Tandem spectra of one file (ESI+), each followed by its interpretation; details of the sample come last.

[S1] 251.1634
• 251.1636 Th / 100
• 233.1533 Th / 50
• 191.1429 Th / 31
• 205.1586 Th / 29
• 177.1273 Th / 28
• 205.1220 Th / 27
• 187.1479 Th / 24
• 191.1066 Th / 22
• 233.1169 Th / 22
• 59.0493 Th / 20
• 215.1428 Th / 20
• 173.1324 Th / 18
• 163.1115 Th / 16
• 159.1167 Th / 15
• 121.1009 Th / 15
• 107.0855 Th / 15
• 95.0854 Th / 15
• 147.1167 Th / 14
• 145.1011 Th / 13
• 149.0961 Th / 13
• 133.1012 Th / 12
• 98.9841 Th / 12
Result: Ion C15H23O3+, likely [M+H]+ of C15H22O3; structure open. Estimated probability 0.94. RT 965 s.
Assigned peaks: m/z 59.0493 C3H7O+; m/z 95.0854 C7H11+; m/z 107.0855 C8H11+; m/z 121.1009 C9H13+; m/z 133.1012 C10H13+; m/z 145.1011 C11H13+; m/z 147.1167 C11H15+; m/z 149.0961 C10H13O+; m/z 159.1167 C12H15+ (C3H8O3 lost); m/z 163.1115 C11H15O+ (C4H8O2 lost); m/z 173.1324 C13H17+ (C2H6O3 lost); m/z 177.1273 C12H17O+ (C3H6O2 lost); m/z 187.1479 C14H19+ (CH2O2 + H2O lost); m/z 191.1066 C12H15O2+ (C3H8O lost); m/z 191.1429 C13H19O+ (C2H4O2 lost); m/z 205.1220 C13H17O2+ (C2H6O lost); m/z 205.1586 C14H21O+ (CH2O2 lost); m/z 215.1428 C15H19O+ (2 H2O lost); m/z 233.1533 C15H21O2+ (H2O lost); m/z 251.1636 C15H23O3+ (precursor)

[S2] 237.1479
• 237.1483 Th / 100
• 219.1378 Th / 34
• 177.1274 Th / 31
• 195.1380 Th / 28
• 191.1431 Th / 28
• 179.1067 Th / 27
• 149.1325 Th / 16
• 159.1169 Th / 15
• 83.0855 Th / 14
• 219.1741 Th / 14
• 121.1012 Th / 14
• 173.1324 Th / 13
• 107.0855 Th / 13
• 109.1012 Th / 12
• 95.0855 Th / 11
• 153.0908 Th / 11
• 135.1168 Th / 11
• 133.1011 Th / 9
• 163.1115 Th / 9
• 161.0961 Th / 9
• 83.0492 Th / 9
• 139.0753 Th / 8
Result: Ion C14H21O3+, likely [M+H]+ of C14H20O3; structure open. Estimated probability 0.76. RT 968 s.
Assigned peaks: m/z 83.0492 C5H7O+; m/z 83.0855 C6H11+; m/z 95.0855 C7H11+; m/z 107.0855 C8H11+; m/z 109.1012 C8H13+; m/z 121.1012 C9H13+; m/z 133.1011 C10H13+; m/z 135.1168 C10H15+; m/z 139.0753 C8H11O2+ (C6H10O lost); m/z 149.1325 C11H17+ (C3H4O3 lost); m/z 153.0908 C9H13O2+ (C5H8O lost); m/z 159.1169 C12H15+ (C2H6O3 lost); m/z 161.0961 C11H13O+ (C3H8O2 lost); m/z 163.1115 C11H15O+ (C3H6O2 lost); m/z 173.1324 C13H17+ (CH2O2 + H2O lost); m/z 177.1274 C12H17O+ (C2H4O2 lost); m/z 179.1067 C11H15O2+ (C3H6O lost); m/z 191.1431 C13H19O+ (CH2O2 lost); m/z 195.1380 C12H19O2+ (C2H2O lost); m/z 219.1378 C14H19O2+ (H2O lost); m/z 237.1483 C14H21O3+ (precursor)

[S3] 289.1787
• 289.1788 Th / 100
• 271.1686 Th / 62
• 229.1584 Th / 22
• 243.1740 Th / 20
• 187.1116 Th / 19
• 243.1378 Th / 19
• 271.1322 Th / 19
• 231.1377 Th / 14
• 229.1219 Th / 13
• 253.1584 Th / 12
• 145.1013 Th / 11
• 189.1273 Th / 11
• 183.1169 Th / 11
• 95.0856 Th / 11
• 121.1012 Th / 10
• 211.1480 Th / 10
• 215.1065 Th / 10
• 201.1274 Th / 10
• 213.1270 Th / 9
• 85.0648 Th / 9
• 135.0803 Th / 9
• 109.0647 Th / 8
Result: Composition C18H25O3+; not identified further. Estimated probability 1.00. RT 969 s.
Assigned peaks: m/z 85.0648 C5H9O+; m/z 95.0856 C7H11+; m/z 109.0647 C7H9O+; m/z 121.1012 C9H13+; m/z 135.0803 C9H11O+; m/z 145.1013 C11H13+; m/z 183.1169 C14H15+; m/z 187.1116 C13H15O+; m/z 189.1273 C13H17O+; m/z 201.1274 C14H17O+ (C4H8O2 lost); m/z 211.1480 C16H19+ (C2H6O3 lost); m/z 213.1270 C15H17O+ (C3H8O2 lost); m/z 215.1065 C14H15O2+ (C4H10O lost); m/z 229.1219 C15H17O2+ (C3H8O lost); m/z 229.1584 C16H21O+ (C2H4O2 lost); m/z 231.1377 C15H19O2+ (C3H6O lost); m/z 243.1378 C16H19O2+ (C2H6O lost); m/z 243.1740 C17H23O+ (CH2O2 lost); m/z 253.1584 C18H21O+ (2 H2O lost); m/z 271.1686 C18H23O2+ (H2O lost); m/z 289.1788 C18H25O3+ (precursor)

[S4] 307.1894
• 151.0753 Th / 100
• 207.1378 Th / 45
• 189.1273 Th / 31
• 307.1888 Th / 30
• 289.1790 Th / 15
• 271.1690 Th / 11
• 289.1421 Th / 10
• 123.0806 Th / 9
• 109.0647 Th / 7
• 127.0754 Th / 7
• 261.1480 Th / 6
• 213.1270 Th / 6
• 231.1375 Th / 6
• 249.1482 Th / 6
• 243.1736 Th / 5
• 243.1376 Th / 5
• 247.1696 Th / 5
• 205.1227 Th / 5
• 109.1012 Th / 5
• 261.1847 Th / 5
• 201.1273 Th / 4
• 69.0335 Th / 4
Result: Composition C18H27O4+; not identified further. Estimated probability 1.00. RT 970 s.
Assigned peaks: m/z 69.0335 C4H5O+; m/z 109.0647 C7H9O+; m/z 109.1012 C8H13+; m/z 123.0806 C8H11O+; m/z 127.0754 C7H11O2+; m/z 151.0753 C9H11O2+; m/z 189.1273 C13H17O+; m/z 201.1273 C14H17O+; m/z 205.1227 C13H17O2+; m/z 207.1378 C13H19O2+; m/z 213.1270 C15H17O+ (C3H10O3 lost); m/z 231.1375 C15H19O2+ (C3H8O2 lost); m/z 243.1376 C16H19O2+ (C2H8O2 lost); m/z 243.1736 C17H23O+ (CH2O2 + H2O lost); m/z 247.1696 C16H23O2+ (C2H4O2 lost); m/z 249.1482 C15H21O3+ (C3H6O lost); m/z 261.1480 C16H21O3+ (C2H6O lost); m/z 261.1847 C17H25O2+ (CH2O2 lost); m/z 271.1690 C18H23O2+ (2 H2O lost); m/z 289.1790 C18H25O3+ (H2O lost); m/z 307.1888 C18H27O4+ (precursor)

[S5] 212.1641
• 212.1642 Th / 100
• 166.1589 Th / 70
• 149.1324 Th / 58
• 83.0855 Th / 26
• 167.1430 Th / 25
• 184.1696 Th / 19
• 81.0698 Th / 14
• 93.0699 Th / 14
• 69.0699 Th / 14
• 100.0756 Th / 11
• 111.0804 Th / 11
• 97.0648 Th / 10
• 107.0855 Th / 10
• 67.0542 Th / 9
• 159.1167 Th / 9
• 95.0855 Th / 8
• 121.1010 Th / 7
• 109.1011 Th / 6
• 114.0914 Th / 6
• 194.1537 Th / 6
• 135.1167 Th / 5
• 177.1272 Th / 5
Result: Composition C12H22NO2+; not identified further. Estimated probability 1.00. RT 970 s.
Assigned peaks: m/z 67.0542 C5H7+; m/z 69.0699 C5H9+; m/z 81.0698 C6H9+; m/z 83.0855 C6H11+; m/z 93.0699 C7H9+; m/z 95.0855 C7H11+; m/z 97.0648 C6H9O+; m/z 100.0756 C5H10NO+; m/z 107.0855 C8H11+; m/z 109.1011 C8H13+; m/z 111.0804 C7H11O+; m/z 114.0914 C6H12NO+ (C6H10O lost); m/z 121.1010 C9H13+ (C3H9NO2 lost); m/z 135.1167 C10H15+ (C2H7NO2 lost); m/z 149.1324 C11H17+ (CH5NO2 lost); m/z 159.1167 C12H15+ (2 H2O + NH3 lost); m/z 166.1589 C11H20N+ (CH2O2 lost); m/z 167.1430 C11H19O+ (CH3NO lost); m/z 177.1272 C12H17O+ (H2O + NH3 lost); m/z 184.1696 C11H22NO+ (CO lost); m/z 194.1537 C12H20NO+ (H2O lost); m/z 212.1642 C12H22NO2+ (precursor)

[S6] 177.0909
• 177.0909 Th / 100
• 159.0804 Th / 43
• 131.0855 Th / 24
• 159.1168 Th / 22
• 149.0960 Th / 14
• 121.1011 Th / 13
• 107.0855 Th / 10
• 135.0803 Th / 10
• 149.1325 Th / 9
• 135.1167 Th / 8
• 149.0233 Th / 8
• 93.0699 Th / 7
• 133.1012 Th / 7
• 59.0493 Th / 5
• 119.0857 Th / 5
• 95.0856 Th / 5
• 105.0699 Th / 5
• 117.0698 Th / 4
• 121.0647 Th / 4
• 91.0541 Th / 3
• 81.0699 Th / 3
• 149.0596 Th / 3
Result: Composition C11H13O2+; not identified further. Estimated probability 1.00. RT 970 s.
Assigned peaks: m/z 59.0493 C3H7O+; m/z 81.0699 C6H9+ (C5H4O2 lost); m/z 91.0541 C7H7+ (C4H6O2 lost); m/z 93.0699 C7H9+ (C4H4O2 lost); m/z 95.0856 C7H11+ (C4H2O2 lost); m/z 105.0699 C8H9+ (C3H4O2 lost); m/z 107.0855 C8H11+ (C3H2O2 lost); m/z 117.0698 C9H9+ (C2H4O2 lost); m/z 119.0857 C9H11+ (C2H2O2 lost); m/z 121.0647 C8H9O+ (C3H4O lost); m/z 121.1011 C9H13+ (C2O2 lost); m/z 131.0855 C10H11+ (CH2O2 lost); m/z 133.1012 C10H13+ (CO2 lost); m/z 135.0803 C9H11O+ (C2H2O lost); m/z 149.0596 C9H9O2+ (C2H4 lost); m/z 149.0960 C10H13O+ (CO lost); m/z 159.0804 C11H11O+ (H2O lost); m/z 177.0909 C11H13O2+ (precursor)

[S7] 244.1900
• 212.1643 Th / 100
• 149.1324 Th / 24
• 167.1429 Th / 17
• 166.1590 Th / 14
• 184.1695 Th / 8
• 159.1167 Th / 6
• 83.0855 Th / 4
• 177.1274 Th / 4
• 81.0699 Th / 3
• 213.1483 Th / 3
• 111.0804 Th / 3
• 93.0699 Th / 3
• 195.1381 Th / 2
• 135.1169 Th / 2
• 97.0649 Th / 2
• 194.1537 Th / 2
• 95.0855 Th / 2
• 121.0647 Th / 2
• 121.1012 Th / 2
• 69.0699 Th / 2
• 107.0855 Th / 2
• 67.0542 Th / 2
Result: Ion C13H26NO3+, likely [M+H]+ of C13H25NO3; structure open. Likely class: Fatty Acyls. Estimated probability 0.99. RT 971 s.
Assigned peaks: m/z 83.0855 C6H11+; m/z 149.1324 C11H17+ (C2H9NO3 lost); m/z 159.1167 C12H15+ (CH11NO3 lost); m/z 166.1590 C11H20N+ (C2H6O3 lost); m/z 167.1429 C11H19O+ (C2H7NO2 lost); m/z 184.1695 C11H22NO+ (C2H4O2 lost); m/z 212.1643 C12H22NO2+ (CH4O lost)

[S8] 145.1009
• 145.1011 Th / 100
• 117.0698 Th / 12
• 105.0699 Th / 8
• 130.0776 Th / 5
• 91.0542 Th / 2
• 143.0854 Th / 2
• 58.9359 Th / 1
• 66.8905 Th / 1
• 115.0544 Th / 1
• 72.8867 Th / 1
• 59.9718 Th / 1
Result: Composition C11H13+; not identified further. Estimated probability 1.00. RT 973 s.
Assigned peaks: m/z 91.0542 C7H7+ (C4H6 lost); m/z 105.0699 C8H9+ (C3H4 lost); m/z 115.0544 C9H7+ (C2H6 lost); m/z 117.0698 C9H9+ (C2H4 lost); m/z 130.0776 C10H10+•; m/z 145.1011 C11H13+ (precursor)

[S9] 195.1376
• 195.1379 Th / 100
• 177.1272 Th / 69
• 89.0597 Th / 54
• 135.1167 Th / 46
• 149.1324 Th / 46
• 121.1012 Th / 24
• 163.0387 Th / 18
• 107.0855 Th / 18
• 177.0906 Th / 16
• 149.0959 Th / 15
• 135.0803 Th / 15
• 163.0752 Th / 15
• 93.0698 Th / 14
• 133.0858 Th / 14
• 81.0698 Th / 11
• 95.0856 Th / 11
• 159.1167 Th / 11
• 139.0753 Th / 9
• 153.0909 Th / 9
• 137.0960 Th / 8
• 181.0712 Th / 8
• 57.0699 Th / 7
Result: Composition C12H19O2+; not identified further. Estimated probability 1.00. RT 975 s.
Assigned peaks: m/z 57.0699 C4H9+; m/z 81.0698 C6H9+; m/z 93.0698 C7H9+; m/z 95.0856 C7H11+; m/z 107.0855 C8H11+ (C4H8O2 lost); m/z 121.1012 C9H13+ (C3H6O2 lost); m/z 135.0803 C9H11O+ (C3H8O lost); m/z 135.1167 C10H15+ (C2H4O2 lost); m/z 137.0960 C9H13O+ (C3H6O lost); m/z 139.0753 C8H11O2+ (C4H8 lost); m/z 149.0959 C10H13O+ (C2H6O lost); m/z 149.1324 C11H17+ (CH2O2 lost); m/z 153.0909 C9H13O2+ (C3H6 lost); m/z 159.1167 C12H15+ (2 H2O lost); m/z 177.1272 C12H17O+ (H2O lost); m/z 195.1379 C12H19O2+ (precursor)

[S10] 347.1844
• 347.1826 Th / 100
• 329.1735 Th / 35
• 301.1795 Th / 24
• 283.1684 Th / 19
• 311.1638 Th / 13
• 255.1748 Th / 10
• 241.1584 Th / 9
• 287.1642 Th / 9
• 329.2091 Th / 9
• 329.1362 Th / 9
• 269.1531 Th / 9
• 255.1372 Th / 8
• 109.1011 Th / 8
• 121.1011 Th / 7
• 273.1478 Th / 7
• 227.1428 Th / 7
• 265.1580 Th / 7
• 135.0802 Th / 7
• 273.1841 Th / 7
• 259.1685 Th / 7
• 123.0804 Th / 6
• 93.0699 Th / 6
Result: Unknown. RT 977 s.

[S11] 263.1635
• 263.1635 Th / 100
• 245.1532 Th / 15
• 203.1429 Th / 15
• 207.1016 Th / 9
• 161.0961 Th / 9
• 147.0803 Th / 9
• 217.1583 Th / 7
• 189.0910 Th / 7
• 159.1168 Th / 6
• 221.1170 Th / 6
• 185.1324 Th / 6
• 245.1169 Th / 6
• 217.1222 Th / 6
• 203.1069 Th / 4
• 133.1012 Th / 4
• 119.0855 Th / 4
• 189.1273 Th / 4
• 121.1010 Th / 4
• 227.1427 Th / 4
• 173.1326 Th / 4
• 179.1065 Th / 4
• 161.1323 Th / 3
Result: Composition C16H23O3+; not identified further. Estimated probability 1.00. RT 978 s.
Assigned peaks: m/z 119.0855 C9H11+; m/z 121.1010 C9H13+; m/z 133.1012 C10H13+; m/z 147.0803 C10H11O+; m/z 159.1168 C12H15+; m/z 161.0961 C11H13O+; m/z 161.1323 C12H17+; m/z 173.1326 C13H17+ (C3H6O3 lost); m/z 179.1065 C11H15O2+ (C5H8O lost); m/z 185.1324 C14H17+ (C2H6O3 lost); m/z 189.0910 C12H13O2+ (C4H10O lost); m/z 189.1273 C13H17O+ (C3H6O2 lost); m/z 203.1069 C13H15O2+ (C3H8O lost); m/z 203.1429 C14H19O+ (C2H4O2 lost); m/z 207.1016 C12H15O3+ (C4H8 lost); m/z 217.1222 C14H17O2+ (C2H6O lost); m/z 217.1583 C15H21O+ (CH2O2 lost); m/z 221.1170 C13H17O3+ (C3H6 lost); m/z 227.1427 C16H19O+ (2 H2O lost); m/z 245.1532 C16H21O2+ (H2O lost); m/z 263.1635 C16H23O3+ (precursor)

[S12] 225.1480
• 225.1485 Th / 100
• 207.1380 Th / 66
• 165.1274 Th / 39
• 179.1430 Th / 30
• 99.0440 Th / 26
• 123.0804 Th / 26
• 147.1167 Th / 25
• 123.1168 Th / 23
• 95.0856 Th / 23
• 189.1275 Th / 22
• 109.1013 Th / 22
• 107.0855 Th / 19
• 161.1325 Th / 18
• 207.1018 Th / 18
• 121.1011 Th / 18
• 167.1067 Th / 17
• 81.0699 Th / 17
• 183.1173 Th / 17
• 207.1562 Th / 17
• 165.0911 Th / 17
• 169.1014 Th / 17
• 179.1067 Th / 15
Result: Ion C13H21O3+, likely [M+H]+ of C13H20O3; structure open. Estimated probability 0.85. RT 984 s.
Ranked candidates for C13H20O3 [M+H]+: Methyl jasmonate, CCC=CCC1C(=O)CCC1CC(=O)OC (0.14); not listed (0.86)
Assigned peaks: m/z 81.0699 C6H9+; m/z 95.0856 C7H11+; m/z 99.0440 C5H7O2+; m/z 107.0855 C8H11+; m/z 109.1013 C8H13+; m/z 121.1011 C9H13+; m/z 123.0804 C8H11O+; m/z 123.1168 C9H15+; m/z 147.1167 C11H15+ (C2H6O3 lost); m/z 161.1325 C12H17+ (CH2O2 + H2O lost); m/z 165.0911 C10H13O2+ (C3H8O lost); m/z 165.1274 C11H17O+ (C2H4O2 lost); m/z 167.1067 C10H15O2+ (C3H6O lost); m/z 179.1067 C11H15O2+ (C2H6O lost); m/z 179.1430 C12H19O+ (CH2O2 lost); m/z 189.1275 C13H17O+ (2 H2O lost); m/z 207.1380 C13H19O2+ (H2O lost); m/z 225.1485 C13H21O3+ (precursor)

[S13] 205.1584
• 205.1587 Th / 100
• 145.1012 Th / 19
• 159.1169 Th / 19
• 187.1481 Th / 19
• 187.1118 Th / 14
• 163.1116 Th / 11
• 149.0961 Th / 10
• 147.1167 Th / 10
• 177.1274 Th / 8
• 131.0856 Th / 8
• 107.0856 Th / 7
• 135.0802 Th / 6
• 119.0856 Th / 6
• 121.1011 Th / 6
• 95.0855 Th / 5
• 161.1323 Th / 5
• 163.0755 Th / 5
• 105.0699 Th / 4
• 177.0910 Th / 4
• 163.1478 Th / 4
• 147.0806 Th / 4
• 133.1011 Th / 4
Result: Composition C14H21O+; not identified further. Estimated probability 1.00. RT 986 s.
Assigned peaks: m/z 95.0855 C7H11+; m/z 105.0699 C8H9+; m/z 107.0856 C8H11+ (C6H10O lost); m/z 119.0856 C9H11+ (C5H10O lost); m/z 121.1011 C9H13+ (C5H8O lost); m/z 131.0856 C10H11+ (C4H10O lost); m/z 133.1011 C10H13+ (C4H8O lost); m/z 135.0802 C9H11O+ (C5H10 lost); m/z 145.1012 C11H13+ (C3H8O lost); m/z 147.0806 C10H11O+ (C4H10 lost); m/z 147.1167 C11H15+ (C3H6O lost); m/z 149.0961 C10H13O+ (C4H8 lost); m/z 159.1169 C12H15+ (C2H6O lost); m/z 161.1323 C12H17+ (C2H4O lost); m/z 163.1116 C11H15O+ (C3H6 lost); m/z 163.1478 C12H19+ (C2H2O lost); m/z 177.1274 C12H17O+ (C2H4 lost); m/z 187.1481 C14H19+ (H2O lost); m/z 205.1587 C14H21O+ (precursor)

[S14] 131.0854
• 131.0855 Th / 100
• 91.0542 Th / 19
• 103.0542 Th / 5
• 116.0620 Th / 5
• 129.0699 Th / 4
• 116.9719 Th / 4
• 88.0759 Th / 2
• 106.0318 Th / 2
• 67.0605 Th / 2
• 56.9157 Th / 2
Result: Composition C10H11+; not identified further. Estimated probability 1.00. RT 987 s.
Assigned peaks: m/z 91.0542 C7H7+ (C3H4 lost); m/z 103.0542 C8H7+ (C2H4 lost); m/z 116.0620 C9H8+•; m/z 131.0855 C10H11+ (precursor)

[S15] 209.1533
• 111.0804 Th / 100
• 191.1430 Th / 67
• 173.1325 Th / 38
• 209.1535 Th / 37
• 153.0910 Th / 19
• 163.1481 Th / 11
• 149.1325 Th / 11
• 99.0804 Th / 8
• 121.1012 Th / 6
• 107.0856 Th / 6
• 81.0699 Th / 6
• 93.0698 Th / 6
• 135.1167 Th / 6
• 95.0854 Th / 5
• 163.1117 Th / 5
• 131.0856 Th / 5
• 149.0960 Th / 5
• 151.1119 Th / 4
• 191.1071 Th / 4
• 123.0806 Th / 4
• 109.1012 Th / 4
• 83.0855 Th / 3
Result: Ion C13H21O2+, likely [M+H]+ of C13H20O2; structure open. Estimated probability 0.94. RT 989 s.
Ranked candidates for C13H20O2 [M+H]+: CC(=O)C=CC12OC1(C)CCCC2(C)C (0.06); hydroxy-beta-ionone, CC(=O)C=CC1=C(C)CC(O)CC1(C)C (0.05); not listed (0.89)
Assigned peaks: m/z 81.0699 C6H9+; m/z 93.0698 C7H9+; m/z 95.0854 C7H11+; m/z 99.0804 C6H11O+; m/z 107.0856 C8H11+; m/z 111.0804 C7H11O+ (C6H10O lost); m/z 121.1012 C9H13+ (C4H8O2 lost); m/z 123.0806 C8H11O+ (C5H10O lost); m/z 131.0856 C10H11+ (C3H10O2 lost); m/z 135.1167 C10H15+ (C3H6O2 lost); m/z 149.0960 C10H13O+ (C3H8O lost); m/z 149.1325 C11H17+ (C2H4O2 lost); m/z 151.1119 C10H15O+ (C3H6O lost); m/z 153.0910 C9H13O2+ (C4H8 lost); m/z 163.1117 C11H15O+ (C2H6O lost); m/z 163.1481 C12H19+ (CH2O2 lost); m/z 173.1325 C13H17+ (2 H2O lost); m/z 191.1430 C13H19O+ (H2O lost); m/z 209.1535 C13H21O2+ (precursor)

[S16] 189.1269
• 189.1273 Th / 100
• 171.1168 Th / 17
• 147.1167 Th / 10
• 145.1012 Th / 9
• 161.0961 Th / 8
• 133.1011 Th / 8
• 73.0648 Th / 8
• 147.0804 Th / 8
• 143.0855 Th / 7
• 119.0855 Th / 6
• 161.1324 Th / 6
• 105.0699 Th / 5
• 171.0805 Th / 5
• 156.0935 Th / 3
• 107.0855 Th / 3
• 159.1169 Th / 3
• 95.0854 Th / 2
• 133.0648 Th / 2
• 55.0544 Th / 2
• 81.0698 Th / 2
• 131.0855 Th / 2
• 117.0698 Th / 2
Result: Composition C13H17O+; not identified further. Estimated probability 1.00. RT 992 s.
Assigned peaks: m/z 55.0544 C4H7+; m/z 73.0648 C4H9O+; m/z 81.0698 C6H9+; m/z 95.0854 C7H11+ (C6H6O lost); m/z 105.0699 C8H9+ (C5H8O lost); m/z 107.0855 C8H11+ (C5H6O lost); m/z 117.0698 C9H9+ (C4H8O lost); m/z 119.0855 C9H11+ (C4H6O lost); m/z 131.0855 C10H11+ (C3H6O lost); m/z 133.0648 C9H9O+ (C4H8 lost); m/z 133.1011 C10H13+ (C3H4O lost); m/z 143.0855 C11H11+ (C2H6O lost); m/z 145.1012 C11H13+ (C2H4O lost); m/z 147.0804 C10H11O+ (C3H6 lost); m/z 147.1167 C11H15+ (C2H2O lost); m/z 156.0935 C12H12+•; m/z 159.1169 C12H15+ (CH2O lost); m/z 161.0961 C11H13O+ (C2H4 lost); m/z 161.1324 C12H17+ (CO lost); m/z 171.1168 C13H15+ (H2O lost); m/z 189.1273 C13H17O+ (precursor)

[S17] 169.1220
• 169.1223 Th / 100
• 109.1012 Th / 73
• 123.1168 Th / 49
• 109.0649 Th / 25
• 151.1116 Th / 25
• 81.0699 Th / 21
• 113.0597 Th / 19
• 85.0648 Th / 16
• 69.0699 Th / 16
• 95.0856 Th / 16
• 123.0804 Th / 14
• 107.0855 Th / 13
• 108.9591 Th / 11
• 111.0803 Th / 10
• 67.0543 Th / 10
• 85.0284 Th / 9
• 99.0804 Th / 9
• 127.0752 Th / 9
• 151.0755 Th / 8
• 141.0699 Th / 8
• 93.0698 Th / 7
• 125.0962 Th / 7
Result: Ion C10H17O2+, likely [M+H]+ of C10H16O2; structure open. Estimated probability 0.92. RT 994 s.
Ranked candidates for C10H16O2 [M+H]+: Geranic acid, CC(C)=CCCC(C)=CC(=O)O (0.08); jasmolactone, CC=CCCC1CCCC(=O)O1 (0.08); UNII-X12NB2ST6R, CCC=CCCC1CCC(=O)O1 (0.05); 1,2-campholide, CC12CCC(CC(=O)O1)C2(C)C (0.05); not listed (0.74)
Assigned peaks: m/z 67.0543 C5H7+; m/z 69.0699 C5H9+; m/z 81.0699 C6H9+ (C4H8O2 lost); m/z 85.0284 C4H5O2+ (C6H12 lost); m/z 85.0648 C5H9O+ (C5H8O lost); m/z 93.0698 C7H9+ (C3H8O2 lost); m/z 95.0856 C7H11+ (C3H6O2 lost); m/z 99.0804 C6H11O+ (C4H6O lost); m/z 107.0855 C8H11+ (C2H6O2 lost); m/z 109.0649 C7H9O+ (C3H8O lost); m/z 109.1012 C8H13+ (C2H4O2 lost); m/z 111.0803 C7H11O+ (C3H6O lost); m/z 113.0597 C6H9O2+ (C4H8 lost); m/z 123.0804 C8H11O+ (C2H6O lost); m/z 123.1168 C9H15+ (CH2O2 lost); m/z 125.0962 C8H13O+ (C2H4O lost); m/z 127.0752 C7H11O2+ (C3H6 lost); m/z 151.1116 C10H15O+ (H2O lost); m/z 169.1223 C10H17O2+ (precursor)

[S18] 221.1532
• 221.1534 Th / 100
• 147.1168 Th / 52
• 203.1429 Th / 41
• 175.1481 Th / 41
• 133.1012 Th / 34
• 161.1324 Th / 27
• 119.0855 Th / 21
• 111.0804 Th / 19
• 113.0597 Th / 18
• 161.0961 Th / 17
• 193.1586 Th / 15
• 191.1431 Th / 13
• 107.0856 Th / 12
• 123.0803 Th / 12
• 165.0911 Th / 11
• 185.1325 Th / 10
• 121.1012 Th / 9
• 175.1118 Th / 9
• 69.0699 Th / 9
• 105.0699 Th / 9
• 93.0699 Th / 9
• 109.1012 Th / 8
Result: Composition C14H21O2+; not identified further. Estimated probability 1.00. RT 996 s.
Assigned peaks: m/z 69.0699 C5H9+; m/z 93.0699 C7H9+; m/z 105.0699 C8H9+; m/z 107.0856 C8H11+; m/z 109.1012 C8H13+; m/z 111.0804 C7H11O+; m/z 113.0597 C6H9O2+; m/z 119.0855 C9H11+; m/z 121.1012 C9H13+; m/z 123.0803 C8H11O+ (C6H10O lost); m/z 133.1012 C10H13+ (C4H8O2 lost); m/z 147.1168 C11H15+ (C3H6O2 lost); m/z 161.0961 C11H13O+ (C3H8O lost); m/z 161.1324 C12H17+ (C2H4O2 lost); m/z 165.0911 C10H13O2+ (C4H8 lost); m/z 175.1118 C12H15O+ (C2H6O lost); m/z 175.1481 C13H19+ (CH2O2 lost); m/z 185.1325 C14H17+ (2 H2O lost); m/z 191.1431 C13H19O+ (CH2O lost); m/z 193.1586 C13H21O+ (CO lost); m/z 203.1429 C14H19O+ (H2O lost); m/z 221.1534 C14H21O2+ (precursor)

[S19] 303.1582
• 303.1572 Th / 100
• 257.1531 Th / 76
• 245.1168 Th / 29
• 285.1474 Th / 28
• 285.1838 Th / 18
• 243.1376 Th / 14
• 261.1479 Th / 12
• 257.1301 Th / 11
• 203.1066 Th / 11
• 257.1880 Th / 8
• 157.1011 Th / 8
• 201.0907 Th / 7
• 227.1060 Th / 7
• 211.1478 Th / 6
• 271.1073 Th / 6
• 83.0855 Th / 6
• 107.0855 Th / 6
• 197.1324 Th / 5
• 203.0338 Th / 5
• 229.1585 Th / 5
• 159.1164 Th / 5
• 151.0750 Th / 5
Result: Composition C18H23O4+; not identified further. Estimated probability 0.98. RT 998 s.
Assigned peaks: m/z 83.0855 C6H11+; m/z 107.0855 C8H11+; m/z 151.0750 C9H11O2+; m/z 157.1011 C12H13+; m/z 159.1164 C12H15+; m/z 197.1324 C15H17+; m/z 201.0907 C13H13O2+; m/z 203.0338 C11H7O4+; m/z 203.1066 C13H15O2+; m/z 211.1478 C16H19+ (C2H4O4 lost); m/z 227.1060 C15H15O2+ (C3H8O2 lost); m/z 229.1585 C16H21O+ (C2H2O3 lost); m/z 243.1376 C16H19O2+ (C2H4O2 lost); m/z 245.1168 C15H17O3+ (C3H6O lost); m/z 257.1531 C17H21O2+ (CH2O2 lost); m/z 261.1479 C16H21O3+ (C2H2O lost); m/z 285.1474 C18H21O3+ (H2O lost); m/z 303.1572 C18H23O4+ (precursor)

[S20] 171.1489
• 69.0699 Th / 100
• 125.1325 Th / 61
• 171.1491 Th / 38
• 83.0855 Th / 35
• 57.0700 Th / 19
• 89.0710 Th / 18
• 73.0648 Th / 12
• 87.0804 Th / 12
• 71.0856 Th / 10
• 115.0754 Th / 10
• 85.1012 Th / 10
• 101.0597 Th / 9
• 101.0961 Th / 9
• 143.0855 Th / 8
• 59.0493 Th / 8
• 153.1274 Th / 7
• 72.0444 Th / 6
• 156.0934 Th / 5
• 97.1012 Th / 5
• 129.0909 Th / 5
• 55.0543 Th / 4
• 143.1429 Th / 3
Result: Ion C9H19N2O+, likely [M+H]+ of C9H18N2O; structure open. Estimated probability 0.94. RT 1000 s.
Assigned peaks: m/z 57.0700 C4H9+; m/z 59.0493 C3H7O+; m/z 69.0699 C5H9+; m/z 71.0856 C5H11+; m/z 72.0444 C3H6NO+ (C6H13N lost); m/z 73.0648 C4H9O+ (C5H10N2 lost); m/z 83.0855 C6H11+ (C3H8N2O lost); m/z 85.1012 C6H13+ (C3H6N2O lost); m/z 87.0804 C5H11O+ (C4H8N2 lost); m/z 89.0710 C3H9N2O+ (C6H10 lost); m/z 97.1012 C7H13+ (C2H6N2O lost); m/z 101.0961 C6H13O+ (C3H6N2 lost); m/z 171.1491 C9H19N2O+ (precursor)

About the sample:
MS platform: Q Exactive HF
Sample: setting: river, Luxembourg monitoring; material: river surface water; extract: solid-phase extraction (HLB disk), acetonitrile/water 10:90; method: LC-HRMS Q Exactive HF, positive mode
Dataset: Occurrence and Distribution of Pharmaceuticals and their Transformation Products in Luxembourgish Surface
